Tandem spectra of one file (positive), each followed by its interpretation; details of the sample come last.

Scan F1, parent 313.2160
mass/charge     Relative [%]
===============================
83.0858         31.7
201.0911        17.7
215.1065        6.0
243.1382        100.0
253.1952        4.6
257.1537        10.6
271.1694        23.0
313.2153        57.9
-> Ion formula C21H29O2+; adduct and structure open. Estimated probability 0.98. RT = 5.5 min.
Peak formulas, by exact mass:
  m/z 83.0858 C6H11+
  m/z 201.0911 C13H13O2+
  m/z 215.1065 C14H15O2+ loss of C7H14
  m/z 243.1382 C16H19O2+ loss of C5H10
  m/z 253.1952 C19H25+ loss of C2H4O2
  m/z 257.1537 C17H21O2+ loss of C4H8
  m/z 271.1694 C18H23O2+ loss of C3H6
  m/z 313.2153 precursor

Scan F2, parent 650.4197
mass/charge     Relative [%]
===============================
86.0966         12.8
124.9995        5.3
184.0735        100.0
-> ether phosphatidylcholine; PC O-28:7; C36H60NO7P; [M+H]+. Only the total of carbons and double bonds is known. RT = 5.5 min.
Peak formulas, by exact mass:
  m/z 86.0966 C5H12N+
  m/z 124.9995 C2H6O4P+
  m/z 184.0735 C5H15NO4P+

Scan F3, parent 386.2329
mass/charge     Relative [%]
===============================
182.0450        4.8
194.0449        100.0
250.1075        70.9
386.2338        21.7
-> Ion C23H32NO4+, likely [M+H]+ of C23H31NO4; structure open. Estimated probability 0.72. RT = 5.6 min.
Peak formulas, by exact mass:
  m/z 182.0450 C8H8NO4+
  m/z 194.0449 C9H8NO4+
  m/z 250.1075 C13H16NO4+
  m/z 386.2338 precursor

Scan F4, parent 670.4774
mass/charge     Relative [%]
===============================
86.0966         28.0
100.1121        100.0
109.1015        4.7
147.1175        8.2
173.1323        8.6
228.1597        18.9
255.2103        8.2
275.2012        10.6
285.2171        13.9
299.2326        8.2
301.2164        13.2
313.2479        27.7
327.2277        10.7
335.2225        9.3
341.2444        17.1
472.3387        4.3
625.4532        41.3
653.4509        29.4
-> Ion C34H64N5O8+, likely [M+NH4]+ of C34H60N4O8; structure open. Likely class: Peptidomimetics. Estimated probability 0.97. RT = 5.6 min.
Peak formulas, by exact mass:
  m/z 86.0966 C5H12N+
  m/z 100.1121 C6H14N+
  m/z 109.1015 C8H13+
  m/z 147.1175 C11H15+
  m/z 173.1323 C13H17+
  m/z 228.1597 C12H22NO3+
  m/z 255.2103 C19H27+
  m/z 275.2012 C18H27O2+
  m/z 285.2171 C15H29N2O3+
  m/z 299.2326 C16H31N2O3+
  m/z 301.2164 C20H29O2+
  m/z 313.2479 C17H33N2O3+
  m/z 327.2277 C17H31N2O4+
  m/z 341.2444 C18H33N2O4+
  m/z 472.3387 C24H46N3O6+
  m/z 625.4532 C33H61N4O7+ loss of CH3NO
  m/z 653.4509 C34H61N4O8+ loss of NH3

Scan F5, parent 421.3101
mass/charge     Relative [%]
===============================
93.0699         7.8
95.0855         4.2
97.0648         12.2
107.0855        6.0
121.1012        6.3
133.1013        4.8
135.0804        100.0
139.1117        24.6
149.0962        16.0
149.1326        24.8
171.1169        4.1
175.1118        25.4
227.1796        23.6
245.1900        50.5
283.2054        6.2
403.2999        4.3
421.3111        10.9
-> Tentative composition C29H41O2+. Estimated probability 0.81. RT = 5.6 min.
Peak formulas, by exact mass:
  m/z 93.0699 C7H9+
  m/z 95.0855 C7H11+
  m/z 97.0648 C6H9O+
  m/z 107.0855 C8H11+
  m/z 121.1012 C9H13+
  m/z 133.1013 C10H13+
  m/z 135.0804 C9H11O+
  m/z 139.1117 C9H15O+
  m/z 149.0962 C10H13O+
  m/z 149.1326 C11H17+
  m/z 171.1169 C13H15+
  m/z 175.1118 C12H15O+
  m/z 227.1796 C17H23+
  m/z 245.1900 C17H25O+
  m/z 283.2054 C20H27O+
  m/z 403.2999 C29H39O+ loss of H2O
  m/z 421.3111 precursor

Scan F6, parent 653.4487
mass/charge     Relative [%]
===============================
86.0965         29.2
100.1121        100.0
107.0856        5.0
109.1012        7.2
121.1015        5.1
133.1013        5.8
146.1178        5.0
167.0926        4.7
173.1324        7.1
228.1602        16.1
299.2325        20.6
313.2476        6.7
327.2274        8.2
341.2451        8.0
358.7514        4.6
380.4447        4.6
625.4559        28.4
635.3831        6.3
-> Ion C34H61N4O8+, likely [M+H]+ of C34H60N4O8; structure open. Likely class: Peptidomimetics. Estimated probability 0.96. RT = 5.6 min.
Structure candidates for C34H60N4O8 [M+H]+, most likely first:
  CC(C)CC1NC(=O)C(C(C)C)NC(=O)C(C(C)C)OC(=O)C(CC(C)C)N(C)C(=O)C(C(C)C)NC(=O)C(CC(C)C)OC1=O (10%)
  Sporidesmolide II, CCC(C)C1N=C(O)C(C(C)C)OC(=O)C(CC(C)C)N(C)C(=O)C(C(C)C)N=C(O)C(C(C)C)OC(=O)C(CC(C)C)N=C1O (8%)
  something else (82%)
Peak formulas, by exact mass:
  m/z 86.0965 C5H12N+
  m/z 100.1121 C6H14N+
  m/z 107.0856 C8H11+
  m/z 109.1012 C8H13+
  m/z 121.1015 C9H13+
  m/z 133.1013 C10H13+
  m/z 146.1178 C7H16NO2+
  m/z 167.0926 C7H11N4O+
  m/z 173.1324 C13H17+
  m/z 228.1602 C12H22NO3+
  m/z 299.2325 C16H31N2O3+
  m/z 313.2476 C17H33N2O3+
  m/z 327.2274 C17H31N2O4+
  m/z 341.2451 C18H33N2O4+
  m/z 625.4559 C33H61N4O7+ loss of CO

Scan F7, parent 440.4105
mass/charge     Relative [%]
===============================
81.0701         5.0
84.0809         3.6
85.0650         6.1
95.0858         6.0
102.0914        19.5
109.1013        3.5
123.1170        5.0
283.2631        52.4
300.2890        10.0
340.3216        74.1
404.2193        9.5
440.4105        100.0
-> Ion C27H54NO3+, likely [M+H]+ of C27H53NO3; structure open. Likely class: Fatty Acyls. Estimated probability 0.96. RT = 5.6 min.
Structure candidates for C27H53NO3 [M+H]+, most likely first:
  CCCCCCCCCCCCCCCC(=O)OCCN1C(C)(C)CC(O)CC1(C)C (in silico) (20%)
  something else (80%)
Peak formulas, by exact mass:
  m/z 81.0701 C6H9+
  m/z 84.0809 C5H10N+
  m/z 85.0650 C5H9O+
  m/z 95.0858 C7H11+
  m/z 102.0914 C5H12NO+
  m/z 109.1013 C8H13+
  m/z 123.1170 C9H15+
  m/z 283.2631 C18H35O2+
  m/z 300.2890 C18H38NO2+
  m/z 340.3216 C21H42NO2+
  m/z 440.4105 precursor

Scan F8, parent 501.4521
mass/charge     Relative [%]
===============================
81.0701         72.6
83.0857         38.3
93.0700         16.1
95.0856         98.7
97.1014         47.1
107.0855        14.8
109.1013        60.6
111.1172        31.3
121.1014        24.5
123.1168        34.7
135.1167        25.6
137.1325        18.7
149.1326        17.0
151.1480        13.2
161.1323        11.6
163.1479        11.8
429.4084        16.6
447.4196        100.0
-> Ion C30H61O5+, likely [M+H]+ of C30H60O5; structure open. Estimated probability 0.98. RT = 5.6 min.
Structure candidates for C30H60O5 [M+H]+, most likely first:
  15,28,30-trihydroxytriacontanoic acid, O=C(O)CCCCCCCCCCCCCC(O)CCCCCCCCCCCCC(O)CCO (6%)
  2-[2,2,3,3-tetrakis(2-hydroxyethyl)cycloicosyl]ethanol, OCCC1CCCCCCCCCCCCCCCCCC(CCO)(CCO)C1(CCO)CCO (4%)
  something else (90%)
Peak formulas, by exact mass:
  m/z 81.0701 C6H9+
  m/z 83.0857 C6H11+
  m/z 93.0700 C7H9+
  m/z 95.0856 C7H11+
  m/z 97.1014 C7H13+
  m/z 107.0855 C8H11+
  m/z 109.1013 C8H13+
  m/z 111.1172 C8H15+
  m/z 121.1014 C9H13+
  m/z 123.1168 C9H15+
  m/z 135.1167 C10H15+
  m/z 137.1325 C10H17+
  m/z 149.1326 C11H17+
  m/z 151.1480 C11H19+
  m/z 161.1323 C12H17+
  m/z 163.1479 C12H19+
  m/z 429.4084 C30H53O+ loss of H8O4
  m/z 447.4196 C30H55O2+ loss of 3 H2O

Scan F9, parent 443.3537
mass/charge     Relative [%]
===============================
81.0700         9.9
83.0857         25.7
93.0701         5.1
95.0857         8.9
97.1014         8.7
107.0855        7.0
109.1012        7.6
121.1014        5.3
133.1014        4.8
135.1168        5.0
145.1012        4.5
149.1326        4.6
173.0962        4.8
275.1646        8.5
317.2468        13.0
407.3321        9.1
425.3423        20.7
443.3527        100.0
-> Level 3: related to the [M+H]+ ion of Ergosterol peroxide, CC(C)C(C)C=CC(C)C1CCC2C1(C)CCC1C23C=CC2(CC(O)CCC12C)OO3, with +CH2 (+14.0157 Da). Likely C29H46O3, observed as [M+H]+. Treat the relationship as a lead only. RT = 5.6 min.
Peak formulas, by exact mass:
  m/z 81.0700 C6H9+
  m/z 83.0857 C6H11+
  m/z 93.0701 C7H9+
  m/z 95.0857 C7H11+
  m/z 97.1014 C7H13+
  m/z 107.0855 C8H11+
  m/z 109.1012 C8H13+
  m/z 121.1014 C9H13+
  m/z 133.1014 C10H13+
  m/z 135.1168 C10H15+
  m/z 145.1012 C11H13+
  m/z 149.1326 C11H17+
  m/z 173.0962 C12H13O+
  m/z 407.3321 C29H43O+ loss of 2 H2O
  m/z 425.3423 C29H45O2+ loss of H2O
  m/z 443.3527 precursor

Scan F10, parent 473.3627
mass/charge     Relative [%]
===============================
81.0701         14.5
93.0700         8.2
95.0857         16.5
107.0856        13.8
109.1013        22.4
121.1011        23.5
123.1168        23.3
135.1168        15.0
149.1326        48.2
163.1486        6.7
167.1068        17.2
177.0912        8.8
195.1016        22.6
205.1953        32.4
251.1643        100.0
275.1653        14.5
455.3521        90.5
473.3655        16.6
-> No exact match. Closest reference: Asiatic Acid, CC1CCC2(C(=O)O)CCC3(C)C(=CCC4C5(C)CC(O)C(O)C(C)(CO)C5CCC43C)C2C1C ([M+H-H2O]+ 471.3469), shifted by +2.0157 (+H2). Ion formula C30H49O4+. Probably two more hydrogens (a reduced form); the site is not known. The formula is firmer than the structure. RT = 5.7 min.
Peak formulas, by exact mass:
  m/z 81.0701 C6H9+
  m/z 93.0700 C7H9+
  m/z 95.0857 C7H11+
  m/z 107.0856 C8H11+
  m/z 109.1013 C8H13+
  m/z 121.1011 C9H13+
  m/z 123.1168 C9H15+
  m/z 135.1168 C10H15+
  m/z 149.1326 C11H17+
  m/z 163.1486 C12H19+
  m/z 167.1068 C10H15O2+
  m/z 177.0912 C11H13O2+
  m/z 195.1016 C11H15O3+
  m/z 205.1953 C15H25+
  m/z 251.1643 C15H23O3+
  m/z 455.3521 C30H47O3+ loss of H2O
  m/z 473.3655 precursor

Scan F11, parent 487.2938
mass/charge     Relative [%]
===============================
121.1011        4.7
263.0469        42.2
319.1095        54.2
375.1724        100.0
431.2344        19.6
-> Unassigned. RT = 5.7 min

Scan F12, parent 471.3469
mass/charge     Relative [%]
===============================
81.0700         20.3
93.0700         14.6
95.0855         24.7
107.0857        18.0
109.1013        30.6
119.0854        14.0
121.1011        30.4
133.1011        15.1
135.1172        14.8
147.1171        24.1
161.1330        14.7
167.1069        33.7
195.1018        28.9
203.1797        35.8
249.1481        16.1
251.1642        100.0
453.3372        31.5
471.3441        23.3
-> Ion formula C30H47O4+; adduct and structure open. Estimated probability 1.00. RT = 5.7 min.
Peak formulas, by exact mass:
  m/z 81.0700 C6H9+
  m/z 93.0700 C7H9+
  m/z 95.0855 C7H11+
  m/z 107.0857 C8H11+
  m/z 109.1013 C8H13+
  m/z 119.0854 C9H11+
  m/z 121.1011 C9H13+
  m/z 133.1011 C10H13+
  m/z 135.1172 C10H15+
  m/z 147.1171 C11H15+
  m/z 161.1330 C12H17+
  m/z 167.1069 C10H15O2+
  m/z 195.1018 C11H15O3+
  m/z 203.1797 C15H23+
  m/z 249.1481 C15H21O3+
  m/z 251.1642 C15H23O3+
  m/z 453.3372 C30H45O3+ loss of H2O
  m/z 471.3441 precursor

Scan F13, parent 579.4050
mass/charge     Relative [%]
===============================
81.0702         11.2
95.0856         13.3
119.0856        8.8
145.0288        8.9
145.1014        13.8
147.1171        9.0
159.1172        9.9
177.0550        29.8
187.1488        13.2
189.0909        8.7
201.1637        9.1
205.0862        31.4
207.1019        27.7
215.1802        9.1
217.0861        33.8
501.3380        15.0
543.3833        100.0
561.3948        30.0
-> Tentative composition C37H55O5+. Estimated probability 0.59. RT = 5.7 min.
Peak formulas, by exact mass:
  m/z 81.0702 C6H9+
  m/z 95.0856 C7H11+
  m/z 119.0856 C9H11+
  m/z 145.0288 C9H5O2+
  m/z 145.1014 C11H13+
  m/z 147.1171 C11H15+
  m/z 159.1172 C12H15+
  m/z 177.0550 C10H9O3+
  m/z 187.1488 C14H19+
  m/z 189.0909 C12H13O2+
  m/z 201.1637 C15H21+
  m/z 205.0862 C12H13O3+
  m/z 207.1019 C12H15O3+
  m/z 215.1802 C16H23+
  m/z 217.0861 C13H13O3+
  m/z 501.3380 C34H45O3+ loss of C3H10O2
  m/z 543.3833 C37H51O3+ loss of 2 H2O
  m/z 561.3948 C37H53O4+ loss of H2O

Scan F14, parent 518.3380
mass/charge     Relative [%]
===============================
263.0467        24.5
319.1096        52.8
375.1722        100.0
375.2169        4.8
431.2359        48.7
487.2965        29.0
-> No confident match or formula. RT = 5.7 min

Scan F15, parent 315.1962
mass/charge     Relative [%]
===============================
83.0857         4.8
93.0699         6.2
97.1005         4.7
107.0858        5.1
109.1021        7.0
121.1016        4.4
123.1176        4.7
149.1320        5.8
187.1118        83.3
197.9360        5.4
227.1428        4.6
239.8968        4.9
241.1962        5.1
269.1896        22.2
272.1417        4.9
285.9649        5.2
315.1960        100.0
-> Ion formula C20H27O3+; adduct and structure open. Likely class: Prenol lipids. Estimated probability 1.00. RT = 5.7 min.
Peak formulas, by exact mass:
  m/z 83.0857 C6H11+
  m/z 93.0699 C7H9+
  m/z 97.1005 C7H13+
  m/z 107.0858 C8H11+
  m/z 109.1021 C8H13+
  m/z 121.1016 C9H13+
  m/z 123.1176 C9H15+
  m/z 149.1320 C11H17+
  m/z 187.1118 C13H15O+
  m/z 227.1428 C16H19O+ loss of C4H8O2
  m/z 241.1962 C18H25+ loss of C2H2O3
  m/z 269.1896 C19H25O+ loss of CH2O2
  m/z 315.1960 precursor

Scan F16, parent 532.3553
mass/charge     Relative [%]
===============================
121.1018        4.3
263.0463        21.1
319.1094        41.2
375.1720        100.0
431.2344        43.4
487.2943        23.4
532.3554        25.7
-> No confident match or formula. RT = 5.7 min

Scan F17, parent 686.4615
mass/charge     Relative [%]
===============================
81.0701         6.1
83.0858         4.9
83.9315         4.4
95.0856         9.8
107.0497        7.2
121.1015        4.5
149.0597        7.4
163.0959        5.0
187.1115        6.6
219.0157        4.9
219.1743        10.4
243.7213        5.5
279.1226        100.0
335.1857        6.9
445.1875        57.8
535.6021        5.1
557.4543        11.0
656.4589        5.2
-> Ion C40H64NO8+, likely [M+NH4]+ of C40H60O8; structure open. Likely class: Benzene and substituted derivatives. Estimated probability 0.92. RT = 5.7 min.
Structure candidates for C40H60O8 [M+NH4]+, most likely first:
  CC(C)(C)c1cc(CCC(=O)OCC2(COC(=O)CCc3cc(C(C)(C)C)c(O)c(C(C)(C)C)c3)COCOC2)cc(C(C)(C)C)c1O (in silico) (19%)
  CC(COC=O)(COC(=O)CCc1cc(C(C)(C)C)c(O)c(C(C)(C)C)c1)COC(=O)CCc1cc(C(C)(C)C)c(O)c(C(C)(C)C)c1 (5%)
  something else (76%)
Peak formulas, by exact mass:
  m/z 81.0701 C6H9+
  m/z 83.0858 C6H11+
  m/z 95.0856 C7H11+
  m/z 107.0497 C7H7O+
  m/z 121.1015 C9H13+
  m/z 149.0597 C9H9O2+
  m/z 163.0959 C7H15O4+
  m/z 187.1115 C13H15O+
  m/z 219.1743 C15H23O+
  m/z 279.1226 C15H19O5+
  m/z 335.1857 C19H27O5+
  m/z 445.1875 C24H29O8+

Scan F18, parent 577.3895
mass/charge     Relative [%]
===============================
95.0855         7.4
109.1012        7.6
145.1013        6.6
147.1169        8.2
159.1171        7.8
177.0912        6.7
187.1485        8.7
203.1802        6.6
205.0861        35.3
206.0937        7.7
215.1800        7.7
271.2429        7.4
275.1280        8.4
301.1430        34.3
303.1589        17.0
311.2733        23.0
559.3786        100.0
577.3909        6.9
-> Tentative composition C37H53O5+. Estimated probability 0.81. RT = 5.8 min.
Peak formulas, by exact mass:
  m/z 95.0855 C7H11+
  m/z 109.1012 C8H13+
  m/z 145.1013 C11H13+
  m/z 147.1169 C11H15+
  m/z 159.1171 C12H15+
  m/z 177.0912 C11H13O2+
  m/z 187.1485 C14H19+
  m/z 203.1802 C15H23+
  m/z 205.0861 C12H13O3+
  m/z 215.1800 C16H23+
  m/z 271.2429 C20H31+
  m/z 275.1280 C16H19O4+
  m/z 301.1430 C18H21O4+
  m/z 303.1589 C18H23O4+
  m/z 311.2733 C23H35+
  m/z 559.3786 C37H51O4+ loss of H2O
  m/z 577.3909 precursor

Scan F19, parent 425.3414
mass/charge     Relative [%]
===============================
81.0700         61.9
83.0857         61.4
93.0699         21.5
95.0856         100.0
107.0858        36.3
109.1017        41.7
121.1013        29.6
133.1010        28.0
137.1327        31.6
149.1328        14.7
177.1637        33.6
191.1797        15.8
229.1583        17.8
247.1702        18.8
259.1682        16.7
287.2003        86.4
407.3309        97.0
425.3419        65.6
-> Ion formula C29H45O2+; adduct and structure open. Likely class: Steroids and steroid derivatives. Estimated probability 0.97. RT = 5.8 min.
Peak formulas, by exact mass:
  m/z 81.0700 C6H9+
  m/z 83.0857 C6H11+
  m/z 93.0699 C7H9+
  m/z 95.0856 C7H11+
  m/z 107.0858 C8H11+
  m/z 109.1017 C8H13+
  m/z 121.1013 C9H13+
  m/z 133.1010 C10H13+
  m/z 137.1327 C10H17+
  m/z 149.1328 C11H17+
  m/z 177.1637 C13H21+
  m/z 191.1797 C14H23+
  m/z 229.1583 C16H21O+
  m/z 247.1702 C16H23O2+
  m/z 287.2003 C19H27O2+
  m/z 407.3309 C29H43O+ loss of H2O
  m/z 425.3419 precursor

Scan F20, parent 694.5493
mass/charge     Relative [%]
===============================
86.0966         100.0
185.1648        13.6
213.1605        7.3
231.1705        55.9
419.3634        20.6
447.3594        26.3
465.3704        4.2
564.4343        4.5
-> No confident match or formula. RT = 5.8 min

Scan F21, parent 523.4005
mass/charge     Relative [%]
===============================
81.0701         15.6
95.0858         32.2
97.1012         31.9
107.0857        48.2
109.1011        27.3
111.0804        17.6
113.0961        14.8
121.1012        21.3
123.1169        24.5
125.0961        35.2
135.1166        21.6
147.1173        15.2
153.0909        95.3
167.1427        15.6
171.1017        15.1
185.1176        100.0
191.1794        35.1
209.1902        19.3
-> Level 4: C31H54O6 | [M+H]+. RT = 5.8 min.
Peak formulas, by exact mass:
  m/z 81.0701 C6H9+
  m/z 95.0858 C7H11+
  m/z 97.1012 C7H13+
  m/z 107.0857 C8H11+
  m/z 109.1011 C8H13+
  m/z 111.0804 C7H11O+
  m/z 113.0961 C7H13O+
  m/z 121.1012 C9H13+
  m/z 123.1169 C9H15+
  m/z 125.0961 C8H13O+
  m/z 135.1166 C10H15+
  m/z 147.1173 C11H15+
  m/z 153.0909 C9H13O2+
  m/z 167.1427 C11H19O+
  m/z 171.1017 C9H15O3+
  m/z 185.1176 C10H17O3+
  m/z 191.1794 C14H23+
  m/z 209.1902 C14H25O+

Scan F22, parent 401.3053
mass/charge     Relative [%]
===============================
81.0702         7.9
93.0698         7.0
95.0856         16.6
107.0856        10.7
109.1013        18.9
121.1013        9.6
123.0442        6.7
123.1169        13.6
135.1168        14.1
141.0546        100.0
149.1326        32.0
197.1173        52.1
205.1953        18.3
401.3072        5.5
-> Ion formula C26H41O3+; adduct and structure open. Likely class: Prenol lipids. Estimated probability 1.00. RT = 5.8 min.
Peak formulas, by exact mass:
  m/z 81.0702 C6H9+
  m/z 93.0698 C7H9+
  m/z 95.0856 C7H11+
  m/z 107.0856 C8H11+
  m/z 109.1013 C8H13+
  m/z 121.1013 C9H13+
  m/z 123.0442 C7H7O2+
  m/z 123.1169 C9H15+
  m/z 135.1168 C10H15+
  m/z 141.0546 C7H9O3+
  m/z 149.1326 C11H17+
  m/z 197.1173 C11H17O3+
  m/z 205.1953 C15H25+
  m/z 401.3072 precursor

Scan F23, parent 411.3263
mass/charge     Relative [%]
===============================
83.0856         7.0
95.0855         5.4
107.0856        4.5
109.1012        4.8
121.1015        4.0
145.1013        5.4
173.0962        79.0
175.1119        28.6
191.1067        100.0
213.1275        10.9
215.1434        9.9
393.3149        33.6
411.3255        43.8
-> Ion formula C28H43O2+; adduct and structure open. Estimated probability 1.00. RT = 5.9 min.
Peak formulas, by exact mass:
  m/z 83.0856 C6H11+
  m/z 95.0855 C7H11+
  m/z 107.0856 C8H11+
  m/z 109.1012 C8H13+
  m/z 121.1015 C9H13+
  m/z 145.1013 C11H13+
  m/z 173.0962 C12H13O+
  m/z 175.1119 C12H15O+
  m/z 191.1067 C12H15O2+
  m/z 213.1275 C15H17O+
  m/z 215.1434 C15H19O+
  m/z 393.3149 C28H41O+ loss of H2O
  m/z 411.3255 precursor

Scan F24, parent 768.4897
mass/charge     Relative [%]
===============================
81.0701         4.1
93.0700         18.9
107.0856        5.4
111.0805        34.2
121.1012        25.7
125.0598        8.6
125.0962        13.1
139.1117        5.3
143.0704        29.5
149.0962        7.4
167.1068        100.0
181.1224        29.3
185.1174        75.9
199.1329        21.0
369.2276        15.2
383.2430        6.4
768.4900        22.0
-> Neutral formula C41H66O12 ([M+NH4]+); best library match Monactin, SMILES CCC1CC2CCC(O2)C(C)C(=O)OC(C)CC2CCC(O2)C(C)C(=O)OC(C)CC2CCC(O2)C(C)C(=O)OC(C)CC2CCC(O2)C(C)C(=O)O1. RT = 5.9 min.
Peak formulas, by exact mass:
  m/z 81.0701 C6H9+
  m/z 93.0700 C7H9+
  m/z 107.0856 C8H11+
  m/z 111.0805 C7H11O+
  m/z 121.1012 C9H13+
  m/z 125.0598 C7H9O2+
  m/z 125.0962 C8H13O+
  m/z 139.1117 C9H15O+
  m/z 143.0704 C7H11O3+
  m/z 149.0962 C10H13O+
  m/z 167.1068 C10H15O2+
  m/z 181.1224 C11H17O2+
  m/z 185.1174 C10H17O3+
  m/z 199.1329 C11H19O3+
  m/z 369.2276 C20H33O6+
  m/z 383.2430 C21H35O6+
  m/z 768.4900 precursor

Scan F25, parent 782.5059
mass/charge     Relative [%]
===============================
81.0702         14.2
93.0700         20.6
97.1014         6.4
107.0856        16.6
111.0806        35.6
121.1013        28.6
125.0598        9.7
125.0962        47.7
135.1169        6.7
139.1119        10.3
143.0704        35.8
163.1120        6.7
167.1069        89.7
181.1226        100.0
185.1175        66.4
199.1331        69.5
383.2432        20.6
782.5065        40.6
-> [M+NH4]+ of Dinactin (C42H68O12); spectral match. CCC1CC2CCC(O2)C(C)C(=O)OC(C)CC2CCC(O2)C(C)C(=O)OC(CC)CC2CCC(O2)C(C)C(=O)OC(C)CC2CCC(O2)C(C)C(=O)O1. RT = 6.0 min.
Peak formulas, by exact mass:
  m/z 81.0702 C6H9+
  m/z 93.0700 C7H9+
  m/z 97.1014 C7H13+
  m/z 107.0856 C8H11+
  m/z 111.0806 C7H11O+
  m/z 121.1013 C9H13+
  m/z 125.0598 C7H9O2+
  m/z 125.0962 C8H13O+
  m/z 139.1119 C9H15O+
  m/z 143.0704 C7H11O3+
  m/z 163.1120 C11H15O+
  m/z 167.1069 C10H15O2+
  m/z 181.1226 C11H17O2+
  m/z 185.1175 C10H17O3+
  m/z 199.1331 C11H19O3+
  m/z 383.2432 C21H35O6+
  m/z 782.5065 precursor

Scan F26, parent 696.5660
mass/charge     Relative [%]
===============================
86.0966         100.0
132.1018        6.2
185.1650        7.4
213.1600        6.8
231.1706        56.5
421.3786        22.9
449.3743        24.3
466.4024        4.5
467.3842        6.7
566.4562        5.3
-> Ion C38H74N5O6+, likely [M+NH4]+ of C38H70N4O6; structure open. Estimated probability 0.91. RT = 6.0 min.
Peak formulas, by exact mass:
  m/z 86.0966 C5H12N+
  m/z 132.1018 C6H14NO2+
  m/z 185.1650 C10H21N2O+
  m/z 213.1600 C11H21N2O2+
  m/z 231.1706 C11H23N2O3+
  m/z 421.3786 C26H49N2O2+
  m/z 449.3743 C27H49N2O3+
  m/z 467.3842 C27H51N2O4+

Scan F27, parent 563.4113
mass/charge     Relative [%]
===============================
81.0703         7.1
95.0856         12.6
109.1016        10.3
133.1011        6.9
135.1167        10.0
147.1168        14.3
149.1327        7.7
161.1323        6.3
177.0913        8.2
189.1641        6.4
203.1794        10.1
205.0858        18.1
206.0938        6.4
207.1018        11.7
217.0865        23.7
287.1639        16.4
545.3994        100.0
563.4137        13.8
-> Ion formula C37H55O4+; adduct and structure open. Estimated probability 0.99. RT = 6.0 min.
Peak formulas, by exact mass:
  m/z 81.0703 C6H9+
  m/z 95.0856 C7H11+
  m/z 109.1016 C8H13+
  m/z 133.1011 C10H13+
  m/z 135.1167 C10H15+
  m/z 147.1168 C11H15+
  m/z 149.1327 C11H17+
  m/z 161.1323 C12H17+
  m/z 177.0913 C11H13O2+
  m/z 189.1641 C14H21+
  m/z 203.1794 C15H23+
  m/z 205.0858 C12H13O3+
  m/z 207.1018 C12H15O3+
  m/z 217.0865 C13H13O3+
  m/z 287.1639 C18H23O3+
  m/z 545.3994 C37H53O3+ loss of H2O
  m/z 563.4137 precursor

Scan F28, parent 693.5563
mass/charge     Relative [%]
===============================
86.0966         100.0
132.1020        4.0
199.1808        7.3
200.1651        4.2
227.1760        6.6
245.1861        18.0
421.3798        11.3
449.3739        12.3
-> Ion C39H73N4O6+, likely [M+H]+ of C39H72N4O6; structure open. Likely class: Peptidomimetics. Estimated probability 0.94. RT = 6.0 min.
Peak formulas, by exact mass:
  m/z 86.0966 C5H12N+
  m/z 132.1020 C6H14NO2+
  m/z 199.1808 C11H23N2O+
  m/z 200.1651 C11H22NO2+
  m/z 227.1760 C12H23N2O2+
  m/z 245.1861 C12H25N2O3+
  m/z 421.3798 C26H49N2O2+
  m/z 449.3739 C27H49N2O3+

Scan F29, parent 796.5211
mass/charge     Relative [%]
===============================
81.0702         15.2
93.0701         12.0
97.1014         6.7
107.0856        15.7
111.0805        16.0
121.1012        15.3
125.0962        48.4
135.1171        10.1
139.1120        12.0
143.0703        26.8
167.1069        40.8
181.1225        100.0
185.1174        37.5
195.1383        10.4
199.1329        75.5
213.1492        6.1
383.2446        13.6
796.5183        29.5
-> Level 2: Trinactin | C43H70O12 | [M+NH4]+ | CCC1CC2CCC(O2)C(C)C(=O)OC(CC)CC2CCC(O2)C(C)C(=O)OC(CC)CC2CCC(O2)C(C)C(=O)OC(C)CC2CCC(O2)C(C)C(=O)O1. RT = 6.1 min.
Peak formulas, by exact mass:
  m/z 81.0702 C6H9+
  m/z 93.0701 C7H9+
  m/z 97.1014 C7H13+
  m/z 107.0856 C8H11+
  m/z 111.0805 C7H11O+
  m/z 121.1012 C9H13+
  m/z 125.0962 C8H13O+
  m/z 135.1171 C10H15+
  m/z 139.1120 C9H15O+
  m/z 143.0703 C7H11O3+
  m/z 167.1069 C10H15O2+
  m/z 181.1225 C11H17O2+
  m/z 185.1174 C10H17O3+
  m/z 199.1329 C11H19O3+
  m/z 383.2446 C21H35O6+
  m/z 796.5183 precursor

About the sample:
Organism or sample type: Cucumis melo
Mass spectrometer: Q Exactive
Treatment: Bacillus FZB42
Material: root
Title: bacterized plants
MassIVE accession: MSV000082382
